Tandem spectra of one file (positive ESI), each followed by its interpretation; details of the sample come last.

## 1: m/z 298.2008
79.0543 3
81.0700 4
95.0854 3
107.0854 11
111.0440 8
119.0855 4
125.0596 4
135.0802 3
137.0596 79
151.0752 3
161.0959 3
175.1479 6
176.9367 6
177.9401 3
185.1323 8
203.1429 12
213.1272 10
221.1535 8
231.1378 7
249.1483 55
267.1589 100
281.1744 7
Composition C16H28NO4+; not identified further. Elutes at 610 s.
Annotated peaks: 81.0700 = C6H9+; 107.0854 = C8H11+; 111.0440 = C6H7O2+; 125.0596 = C7H9O2+; 137.0596 = C8H9O2+; 175.1479 = C13H19+; 185.1323 = C14H17+; 203.1429 = C14H19O+ (loss of C2H9NO3); 213.1272 = C15H17O+ (loss of CH11NO3); 221.1535 = C14H21O2+ (loss of C2H7NO2); 231.1378 = C15H19O2+ (loss of CH9NO2); 249.1483 = C15H21O3+ (loss of CH7NO); 267.1589 = C15H23O4+ (loss of CH5N); 281.1744 = C16H25O4+ (loss of NH3)

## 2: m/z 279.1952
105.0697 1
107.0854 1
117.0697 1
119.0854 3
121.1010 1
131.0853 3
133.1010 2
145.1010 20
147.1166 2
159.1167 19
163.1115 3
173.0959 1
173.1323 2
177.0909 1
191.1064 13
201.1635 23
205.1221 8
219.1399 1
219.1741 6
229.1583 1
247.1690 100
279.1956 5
Composition C17H27O3+; not identified further. Elutes at 616 s.
Annotated peaks: 145.1010 = C11H13+; 159.1167 = C12H15+; 191.1064 = C12H15O2+ (loss of C5H12O); 201.1635 = C15H21+ (loss of C2H6O3); 205.1221 = C13H17O2+ (loss of C4H10O); 219.1741 = C15H23O+ (loss of C2H4O2); 247.1690 = C16H23O2+ (loss of CH4O); 279.1956 = C17H27O3+ (precursor)

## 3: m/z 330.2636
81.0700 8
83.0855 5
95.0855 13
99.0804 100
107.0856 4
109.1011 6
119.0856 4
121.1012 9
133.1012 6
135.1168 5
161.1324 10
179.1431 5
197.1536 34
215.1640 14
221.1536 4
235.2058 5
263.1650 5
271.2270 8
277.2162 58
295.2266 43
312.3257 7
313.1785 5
C18H36NO4+; most likely C18H32O4 as [M+NH4]+. No structure assigned. Elutes at 600 s.
Annotated peaks: 81.0700 = C6H9+; 83.0855 = C6H11+; 95.0855 = C7H11+; 99.0804 = C6H11O+; 107.0856 = C8H11+; 109.1011 = C8H13+; 119.0856 = C9H11+; 121.1012 = C9H13+; 133.1012 = C10H13+; 135.1168 = C10H15+; 161.1324 = C12H17+; 179.1431 = C12H19O+; 197.1536 = C12H21O2+; 215.1640 = C12H23O3+; 235.2058 = C16H27O+ (loss of C2H9NO3); 271.2270 = C16H31O3+ (loss of C2H5NO); 277.2162 = C18H29O2+ (loss of 2 H2O + NH3); 295.2266 = C18H31O3+ (loss of H2O + NH3)

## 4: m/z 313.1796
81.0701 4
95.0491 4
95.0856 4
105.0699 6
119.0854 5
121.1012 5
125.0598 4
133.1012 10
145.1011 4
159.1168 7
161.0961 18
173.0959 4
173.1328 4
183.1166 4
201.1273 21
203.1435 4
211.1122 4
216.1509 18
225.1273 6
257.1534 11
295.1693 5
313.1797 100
Composition C20H25O3+; not identified further. Elutes at 591 s.
Annotated peaks: 81.0701 = C6H9+; 95.0491 = C6H7O+; 95.0856 = C7H11+; 105.0699 = C8H9+; 119.0854 = C9H11+; 121.1012 = C9H13+; 125.0598 = C7H9O2+; 133.1012 = C10H13+; 145.1011 = C11H13+; 159.1168 = C12H15+; 161.0961 = C11H13O+; 173.0959 = C12H13O+; 173.1328 = C13H17+; 183.1166 = C14H15+; 201.1273 = C14H17O+; 203.1435 = C14H19O+; 211.1122 = C15H15O+; 216.1509 = C15H20O+•; 225.1273 = C16H17O+ (loss of C4H8O2); 257.1534 = C17H21O2+ (loss of C3H4O); 295.1693 = C20H23O2+ (loss of H2O); 313.1797 = C20H25O3+ (precursor)

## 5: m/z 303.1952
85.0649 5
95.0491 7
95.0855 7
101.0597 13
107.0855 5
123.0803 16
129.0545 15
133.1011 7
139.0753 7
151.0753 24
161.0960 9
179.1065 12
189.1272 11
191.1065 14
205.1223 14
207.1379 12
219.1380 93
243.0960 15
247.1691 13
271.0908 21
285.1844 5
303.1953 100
Composition C19H27O3+; not identified further. Elutes at 598 s.
Annotated peaks: 85.0649 = C5H9O+; 95.0491 = C6H7O+; 95.0855 = C7H11+; 101.0597 = C5H9O2+; 107.0855 = C8H11+; 123.0803 = C8H11O+; 129.0545 = C6H9O3+; 133.1011 = C10H13+; 139.0753 = C8H11O2+; 151.0753 = C9H11O2+; 161.0960 = C11H13O+; 179.1065 = C11H15O2+; 189.1272 = C13H17O+; 191.1065 = C12H15O2+; 205.1223 = C13H17O2+ (loss of C6H10O); 207.1379 = C13H19O2+ (loss of C6H8O); 219.1380 = C14H19O2+ (loss of C5H8O); 247.1691 = C16H23O2+ (loss of C3H4O); 285.1844 = C19H25O2+ (loss of H2O); 303.1953 = C19H27O3+ (precursor)

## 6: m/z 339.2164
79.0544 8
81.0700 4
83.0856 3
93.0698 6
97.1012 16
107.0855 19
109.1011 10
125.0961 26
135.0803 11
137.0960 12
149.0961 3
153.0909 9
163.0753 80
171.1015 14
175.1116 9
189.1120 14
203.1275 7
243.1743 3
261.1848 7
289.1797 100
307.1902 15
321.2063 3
Composition C19H31O5+; not identified further. Elutes at 593 s.
Annotated peaks: 79.0544 = C6H7+; 81.0700 = C6H9+; 93.0698 = C7H9+; 97.1012 = C7H13+; 107.0855 = C8H11+; 109.1011 = C8H13+; 125.0961 = C8H13O+; 135.0803 = C9H11O+; 137.0960 = C9H13O+; 153.0909 = C9H13O2+; 163.0753 = C10H11O2+; 171.1015 = C9H15O3+; 175.1116 = C12H15O+; 189.1120 = C9H17O4+; 203.1275 = C10H19O4+; 261.1848 = C17H25O2+ (loss of C2H6O3); 289.1797 = C18H25O3+ (loss of CH6O2); 307.1902 = C18H27O4+ (loss of CH4O)

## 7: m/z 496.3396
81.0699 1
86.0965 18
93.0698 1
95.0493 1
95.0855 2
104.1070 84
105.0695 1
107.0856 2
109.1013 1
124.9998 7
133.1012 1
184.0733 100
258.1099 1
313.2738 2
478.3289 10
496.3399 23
LPC 16:0, C24H50NO7P, [M+H]+; lysophosphatidylcholine by its class-specific fragments. Elutes at 605 s.
Annotated peaks: 86.0965 = C5H12N+; 104.1070 = C5H14NO+; 124.9998 = C2H6O4P+; 184.0733 = C5H15NO4P+; 478.3289 = C24H49NO6P+ (loss of H2O); 496.3399 = C24H51NO7P+ (precursor)

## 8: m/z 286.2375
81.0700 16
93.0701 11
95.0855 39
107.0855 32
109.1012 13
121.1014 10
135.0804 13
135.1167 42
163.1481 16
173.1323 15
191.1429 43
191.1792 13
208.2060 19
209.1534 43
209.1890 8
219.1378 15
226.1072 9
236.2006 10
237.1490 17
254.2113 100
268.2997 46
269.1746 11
Composition C16H32NO3+; not identified further. Elutes at 593 s.
Annotated peaks: 81.0700 = C6H9+; 93.0701 = C7H9+; 95.0855 = C7H11+; 107.0855 = C8H11+; 109.1012 = C8H13+; 121.1014 = C9H13+; 135.0804 = C9H11O+; 135.1167 = C10H15+; 173.1323 = C13H17+; 191.1429 = C13H19O+ (loss of C3H13NO2); 191.1792 = C14H23+ (loss of C2H9NO3); 208.2060 = C14H26N+ (loss of C2H6O3); 209.1534 = C13H21O2+ (loss of C3H11NO); 209.1890 = C14H25O+ (loss of C2H7NO2); 236.2006 = C15H26NO+ (loss of CH6O2); 254.2113 = C15H28NO2+ (loss of CH4O)

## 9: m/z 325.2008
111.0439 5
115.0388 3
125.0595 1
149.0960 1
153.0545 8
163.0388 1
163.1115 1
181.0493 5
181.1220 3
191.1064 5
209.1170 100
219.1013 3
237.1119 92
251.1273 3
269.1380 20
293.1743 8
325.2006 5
Tentative composition C18H29O5+. Elutes at 602 s.
Annotated peaks: 111.0439 = C6H7O2+; 153.0545 = C8H9O3+; 181.0493 = C9H9O4+; 191.1064 = C12H15O2+; 209.1170 = C12H17O3+; 237.1119 = C13H17O4+ (loss of C5H12O); 269.1380 = C14H21O5+ (loss of C4H8); 293.1743 = C17H25O4+ (loss of CH4O); 325.2006 = C18H29O5+ (precursor)

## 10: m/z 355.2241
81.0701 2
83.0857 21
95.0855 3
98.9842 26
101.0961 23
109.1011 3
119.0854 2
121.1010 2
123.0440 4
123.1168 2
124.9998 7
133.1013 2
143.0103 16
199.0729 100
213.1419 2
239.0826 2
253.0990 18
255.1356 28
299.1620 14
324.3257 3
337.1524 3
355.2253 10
C16H36O6P+; most likely C16H35O6P as [M+H]+. No structure assigned. Class: Organic phosphoric acids and derivatives. Elutes at 617 s.
Chance of each structure for C16H35O6P [M+H]+: 22% CCCCOCCOP(=O)(OCCCC)OCCOCCCC (in silico); 78% not listed
Annotated peaks: 83.0857 = C6H11+; 98.9842 = H4O4P+; 101.0961 = C6H13O+; 123.0440 = C7H7O2+; 124.9998 = C2H6O4P+; 143.0103 = C2H8O5P+; 199.0729 = C6H16O5P+; 255.1356 = C10H24O5P+; 299.1620 = C12H28O6P+ (loss of C4H8); 355.2253 = C16H36O6P+ (precursor)

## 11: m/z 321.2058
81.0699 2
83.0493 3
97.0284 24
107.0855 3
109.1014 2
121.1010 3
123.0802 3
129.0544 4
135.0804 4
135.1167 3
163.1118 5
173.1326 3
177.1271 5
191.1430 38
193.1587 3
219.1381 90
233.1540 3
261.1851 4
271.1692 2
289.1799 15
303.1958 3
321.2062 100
C19H29O4+; most likely C19H28O4 as [M+H]+. No structure assigned. Elutes at 604 s.
Annotated peaks: 97.0284 = C5H5O2+; 129.0544 = C6H9O3+; 135.0804 = C9H11O+; 163.1118 = C11H15O+; 177.1271 = C12H17O+; 191.1430 = C13H19O+; 219.1381 = C14H19O2+; 289.1799 = C18H25O3+ (loss of CH4O); 321.2062 = C19H29O4+ (precursor)

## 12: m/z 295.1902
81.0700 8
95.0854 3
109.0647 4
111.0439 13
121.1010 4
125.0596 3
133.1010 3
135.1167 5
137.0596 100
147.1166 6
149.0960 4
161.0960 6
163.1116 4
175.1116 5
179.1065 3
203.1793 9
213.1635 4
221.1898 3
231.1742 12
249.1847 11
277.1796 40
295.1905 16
Composition C17H27O4+; not identified further. Elutes at 595 s.
Annotated peaks: 81.0700 = C6H9+; 111.0439 = C6H7O2+; 135.1167 = C10H15+; 137.0596 = C8H9O2+; 147.1166 = C11H15+; 161.0960 = C11H13O+; 175.1116 = C12H15O+; 203.1793 = C15H23+ (loss of C2H4O4); 231.1742 = C16H23O+ (loss of CH2O2 + H2O); 249.1847 = C16H25O2+ (loss of CH2O2); 277.1796 = C17H25O3+ (loss of H2O); 295.1905 = C17H27O4+ (precursor)

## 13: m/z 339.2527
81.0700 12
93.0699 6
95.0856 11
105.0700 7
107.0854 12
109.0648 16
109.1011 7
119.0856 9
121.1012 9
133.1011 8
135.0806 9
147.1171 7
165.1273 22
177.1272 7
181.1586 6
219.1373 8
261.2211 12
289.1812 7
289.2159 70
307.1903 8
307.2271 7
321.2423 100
C20H35O4+; most likely C20H34O4 as [M+H]+. No structure assigned. Elutes at 599 s.
Annotated peaks: 81.0700 = C6H9+; 93.0699 = C7H9+; 95.0856 = C7H11+; 105.0700 = C8H9+; 107.0854 = C8H11+; 109.0648 = C7H9O+; 109.1011 = C8H13+; 119.0856 = C9H11+; 121.1012 = C9H13+; 133.1011 = C10H13+; 135.0806 = C9H11O+; 147.1171 = C11H15+; 165.1273 = C11H17O+; 177.1272 = C12H17O+; 181.1586 = C12H21O+; 261.2211 = C18H29O+ (loss of C2H6O3); 289.2159 = C19H29O2+ (loss of CH6O2); 307.2271 = C19H31O3+ (loss of CH4O); 321.2423 = C20H33O3+ (loss of H2O)

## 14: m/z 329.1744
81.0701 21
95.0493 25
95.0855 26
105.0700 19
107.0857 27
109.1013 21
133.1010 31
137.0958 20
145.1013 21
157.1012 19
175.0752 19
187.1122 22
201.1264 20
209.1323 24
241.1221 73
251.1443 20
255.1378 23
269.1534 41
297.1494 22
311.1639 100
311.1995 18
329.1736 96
Composition C20H25O4+; not identified further. Elutes at 593 s.
Annotated peaks: 81.0701 = C6H9+; 95.0493 = C6H7O+; 95.0855 = C7H11+; 105.0700 = C8H9+; 107.0857 = C8H11+; 109.1013 = C8H13+; 133.1010 = C10H13+; 137.0958 = C9H13O+; 145.1013 = C11H13+; 157.1012 = C12H13+; 175.0752 = C11H11O2+; 187.1122 = C13H15O+; 201.1264 = C14H17O+; 209.1323 = C16H17+; 241.1221 = C16H17O2+ (loss of C4H8O2); 255.1378 = C17H19O2+ (loss of C3H6O2); 269.1534 = C18H21O2+ (loss of C2H4O2); 297.1494 = C19H21O3+ (loss of CH4O); 311.1639 = C20H23O3+ (loss of H2O); 329.1736 = C20H25O4+ (precursor)

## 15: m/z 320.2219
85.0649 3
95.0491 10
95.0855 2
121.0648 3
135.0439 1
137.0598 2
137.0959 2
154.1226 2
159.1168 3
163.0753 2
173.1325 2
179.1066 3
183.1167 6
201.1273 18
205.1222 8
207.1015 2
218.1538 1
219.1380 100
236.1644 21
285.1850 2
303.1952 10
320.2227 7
Composition C19H30NO3+; not identified further. Elutes at 581 s.
Annotated peaks: 95.0491 = C6H7O+; 201.1273 = C14H17O+; 205.1222 = C13H17O2+; 219.1380 = C14H19O2+; 236.1644 = C14H22NO2+ (loss of C5H8O); 303.1952 = C19H27O3+ (loss of NH3); 320.2227 = C19H30NO3+ (precursor)

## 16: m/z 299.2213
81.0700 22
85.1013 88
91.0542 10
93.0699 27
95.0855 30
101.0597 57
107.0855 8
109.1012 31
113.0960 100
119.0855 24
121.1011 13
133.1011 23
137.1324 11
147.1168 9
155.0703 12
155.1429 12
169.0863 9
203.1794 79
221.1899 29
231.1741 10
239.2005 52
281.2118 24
Composition C17H31O4+; not identified further. Elutes at 620 s.
Annotated peaks: 81.0700 = C6H9+; 85.1013 = C6H13+; 91.0542 = C7H7+; 93.0699 = C7H9+; 95.0855 = C7H11+; 101.0597 = C5H9O2+; 107.0855 = C8H11+; 109.1012 = C8H13+; 113.0960 = C7H13O+; 119.0855 = C9H11+; 121.1011 = C9H13+; 133.1011 = C10H13+; 137.1324 = C10H17+; 147.1168 = C11H15+; 155.0703 = C8H11O3+; 155.1429 = C10H19O+; 169.0863 = C9H13O3+; 203.1794 = C15H23+ (loss of C2H8O4); 221.1899 = C15H25O+ (loss of C2H6O3); 231.1741 = C16H23O+ (loss of CH8O3); 239.2005 = C15H27O2+ (loss of C2H4O2); 281.2118 = C17H29O3+ (loss of H2O)

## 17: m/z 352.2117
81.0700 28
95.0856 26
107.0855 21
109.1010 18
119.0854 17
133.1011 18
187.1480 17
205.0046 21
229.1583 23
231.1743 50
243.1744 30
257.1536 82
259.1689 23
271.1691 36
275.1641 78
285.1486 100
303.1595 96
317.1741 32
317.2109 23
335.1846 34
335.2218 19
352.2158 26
Composition C19H30NO5+; not identified further. Elutes at 586 s.
Annotated peaks: 81.0700 = C6H9+; 95.0856 = C7H11+; 107.0855 = C8H11+; 109.1010 = C8H13+; 119.0854 = C9H11+; 133.1011 = C10H13+; 187.1480 = C14H19+; 229.1583 = C16H21O+; 231.1743 = C16H23O+; 243.1744 = C17H23O+; 257.1536 = C17H21O2+ (loss of C2H9NO3); 259.1689 = C17H23O2+ (loss of C2H7NO3); 271.1691 = C18H23O2+ (loss of CH7NO3); 275.1641 = C17H23O3+ (loss of C2H7NO2); 285.1486 = C18H21O3+ (loss of CH9NO2); 303.1595 = C18H23O4+ (loss of CH7NO); 317.1741 = C19H25O4+ (loss of H2O + NH3); 335.1846 = C19H27O5+ (loss of NH3); 352.2158 = C19H30NO5+ (precursor)

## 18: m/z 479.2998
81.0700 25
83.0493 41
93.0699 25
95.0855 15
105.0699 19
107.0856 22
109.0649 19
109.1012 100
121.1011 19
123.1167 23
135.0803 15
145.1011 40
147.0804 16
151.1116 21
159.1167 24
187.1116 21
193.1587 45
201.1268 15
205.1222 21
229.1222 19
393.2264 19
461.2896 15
Composition C27H43O7+; not identified further. Elutes at 613 s.
Annotated peaks: 81.0700 = C6H9+; 83.0493 = C5H7O+; 93.0699 = C7H9+; 95.0855 = C7H11+; 105.0699 = C8H9+; 107.0856 = C8H11+; 109.0649 = C7H9O+; 109.1012 = C8H13+; 121.1011 = C9H13+; 123.1167 = C9H15+; 135.0803 = C9H11O+; 145.1011 = C11H13+; 147.0804 = C10H11O+; 151.1116 = C10H15O+; 159.1167 = C12H15+; 187.1116 = C13H15O+; 193.1587 = C13H21O+; 201.1268 = C14H17O+; 205.1222 = C13H17O2+; 229.1222 = C15H17O2+; 393.2264 = C22H33O6+ (loss of C5H10O); 461.2896 = C27H41O6+ (loss of H2O)

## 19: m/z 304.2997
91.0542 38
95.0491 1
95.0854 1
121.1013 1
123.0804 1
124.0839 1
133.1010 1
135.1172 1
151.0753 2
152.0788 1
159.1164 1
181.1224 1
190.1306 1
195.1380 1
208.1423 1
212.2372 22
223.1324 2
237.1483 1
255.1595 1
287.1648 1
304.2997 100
[M]+ of C21H38N: Benzododecinium, CCCCCCCCCCCC[N+](C)(C)Cc1ccccc1, or an isomer much like it. Class: Benzene and substituted derivatives. Elutes at 587 s.
Chance of each structure for C21H38N [M]+: 95% Benzododecinium, CCCCCCCCCCCC[N+](C)(C)Cc1ccccc1; 5% not listed
Annotated peaks: 91.0542 = C7H7+; 212.2372 = C14H30N+ (loss of C7H8); 304.2997 = C21H38N+ (precursor)

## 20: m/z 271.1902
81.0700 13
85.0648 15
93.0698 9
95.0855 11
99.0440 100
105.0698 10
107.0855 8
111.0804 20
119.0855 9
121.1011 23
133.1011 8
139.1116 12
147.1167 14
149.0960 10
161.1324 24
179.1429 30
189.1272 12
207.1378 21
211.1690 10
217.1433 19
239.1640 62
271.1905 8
C15H27O4+; most likely C15H26O4 as [M+H]+. No structure assigned. Elutes at 590 s.
Annotated peaks: 81.0700 = C6H9+; 85.0648 = C5H9O+; 93.0698 = C7H9+; 95.0855 = C7H11+; 99.0440 = C5H7O2+; 105.0698 = C8H9+; 107.0855 = C8H11+; 111.0804 = C7H11O+; 119.0855 = C9H11+; 121.1011 = C9H13+; 133.1011 = C10H13+; 139.1116 = C9H15O+; 147.1167 = C11H15+; 149.0960 = C10H13O+; 161.1324 = C12H17+; 179.1429 = C12H19O+ (loss of C3H8O3); 189.1272 = C13H17O+ (loss of C2H10O3); 207.1378 = C13H19O2+ (loss of C2H8O2); 211.1690 = C13H23O2+ (loss of C2H4O2); 217.1433 = C11H21O4+ (loss of C4H6); 239.1640 = C14H23O3+ (loss of CH4O); 271.1905 = C15H27O4+ (precursor)

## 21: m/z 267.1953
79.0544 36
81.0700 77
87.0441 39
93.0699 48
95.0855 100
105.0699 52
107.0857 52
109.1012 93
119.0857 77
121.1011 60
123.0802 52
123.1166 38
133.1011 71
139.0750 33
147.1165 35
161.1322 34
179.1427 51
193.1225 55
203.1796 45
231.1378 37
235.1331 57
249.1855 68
Composition C16H27O3+; not identified further. Elutes at 587 s.
Annotated peaks: 79.0544 = C6H7+; 81.0700 = C6H9+; 87.0441 = C4H7O2+; 93.0699 = C7H9+; 95.0855 = C7H11+; 105.0699 = C8H9+; 107.0857 = C8H11+; 109.1012 = C8H13+; 119.0857 = C9H11+; 121.1011 = C9H13+; 123.0802 = C8H11O+; 123.1166 = C9H15+; 133.1011 = C10H13+; 139.0750 = C8H11O2+; 147.1165 = C11H15+; 161.1322 = C12H17+; 179.1427 = C12H19O+ (loss of C4H8O2); 193.1225 = C12H17O2+ (loss of C4H10O); 203.1796 = C15H23+ (loss of CH2O2 + H2O); 249.1855 = C16H25O2+ (loss of H2O)

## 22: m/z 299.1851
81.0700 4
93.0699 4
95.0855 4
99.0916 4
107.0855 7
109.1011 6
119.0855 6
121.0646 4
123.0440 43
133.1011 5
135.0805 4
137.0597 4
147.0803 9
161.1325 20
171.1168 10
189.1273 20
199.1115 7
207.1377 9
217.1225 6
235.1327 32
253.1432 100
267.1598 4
Composition C16H27O5+; not identified further. Elutes at 590 s.
Annotated peaks: 81.0700 = C6H9+; 93.0699 = C7H9+; 107.0855 = C8H11+; 109.1011 = C8H13+; 119.0855 = C9H11+; 121.0646 = C8H9O+; 123.0440 = C7H7O2+; 133.1011 = C10H13+; 137.0597 = C8H9O2+; 147.0803 = C10H11O+; 161.1325 = C12H17+; 171.1168 = C13H15+; 189.1273 = C13H17O+; 199.1115 = C14H15O+; 207.1377 = C13H19O2+ (loss of C3H8O3); 217.1225 = C14H17O2+ (loss of C2H10O3); 235.1327 = C14H19O3+ (loss of C2H8O2); 253.1432 = C14H21O4+ (loss of C2H6O)

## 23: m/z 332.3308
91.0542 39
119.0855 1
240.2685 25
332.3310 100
[M]+ of C23H42N: Benzyl-dimethyl-tetradecylammonium, CCCCCCCCCCCCCC[N+](C)(C)Cc1ccccc1, or an isomer much like it. Class: Benzene and substituted derivatives. Elutes at 608 s.
Chance of each structure for C23H42N [M]+: 99% Benzyl-dimethyl-tetradecylammonium, CCCCCCCCCCCCCC[N+](C)(C)Cc1ccccc1; 1% not listed
Annotated peaks: 91.0542 = C7H7+; 240.2685 = C16H34N+ (loss of C7H8); 332.3310 = C23H42N+ (precursor)

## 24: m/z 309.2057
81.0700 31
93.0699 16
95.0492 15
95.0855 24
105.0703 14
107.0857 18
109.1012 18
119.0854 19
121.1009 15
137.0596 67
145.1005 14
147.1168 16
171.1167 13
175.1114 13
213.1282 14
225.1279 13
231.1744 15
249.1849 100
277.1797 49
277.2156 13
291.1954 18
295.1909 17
Composition C18H29O4+; not identified further. Elutes at 597 s.
Annotated peaks: 81.0700 = C6H9+; 93.0699 = C7H9+; 95.0492 = C6H7O+; 95.0855 = C7H11+; 105.0703 = C8H9+; 107.0857 = C8H11+; 109.1012 = C8H13+; 119.0854 = C9H11+; 121.1009 = C9H13+; 137.0596 = C8H9O2+; 145.1005 = C11H13+; 147.1168 = C11H15+; 175.1114 = C12H15O+; 213.1282 = C15H17O+ (loss of C3H12O3); 225.1279 = C16H17O+ (loss of C2H12O3); 231.1744 = C16H23O+ (loss of C2H6O3); 249.1849 = C16H25O2+ (loss of C2H4O2); 277.1797 = C17H25O3+ (loss of CH4O); 291.1954 = C18H27O3+ (loss of H2O); 295.1909 = C17H27O4+ (loss of CH2)

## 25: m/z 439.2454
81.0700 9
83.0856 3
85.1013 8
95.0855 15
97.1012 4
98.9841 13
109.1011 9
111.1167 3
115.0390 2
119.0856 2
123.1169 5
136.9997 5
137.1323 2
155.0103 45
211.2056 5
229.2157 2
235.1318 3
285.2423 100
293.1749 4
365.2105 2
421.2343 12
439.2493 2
Composition C20H40O8P+; not identified further. Class: Glycerophospholipids. Elutes at 619 s.
Annotated peaks: 81.0700 = C6H9+; 85.1013 = C6H13+; 95.0855 = C7H11+; 98.9841 = H4O4P+; 109.1011 = C8H13+; 123.1169 = C9H15+; 136.9997 = C3H6O4P+; 155.0103 = C3H8O5P+; 211.2056 = C14H27O+; 285.2423 = C17H33O3+; 293.1749 = C17H25O4+; 421.2343 = C20H38O7P+ (loss of H2O); 439.2493 = C20H40O8P+ (precursor)

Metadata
Source given for the study: Ocean Environmental Samples
Acquired on: Q Exactive
Method: Q Exactive LC-MS
Study: 220420 PlumesBlooms EnvMetabOrbi
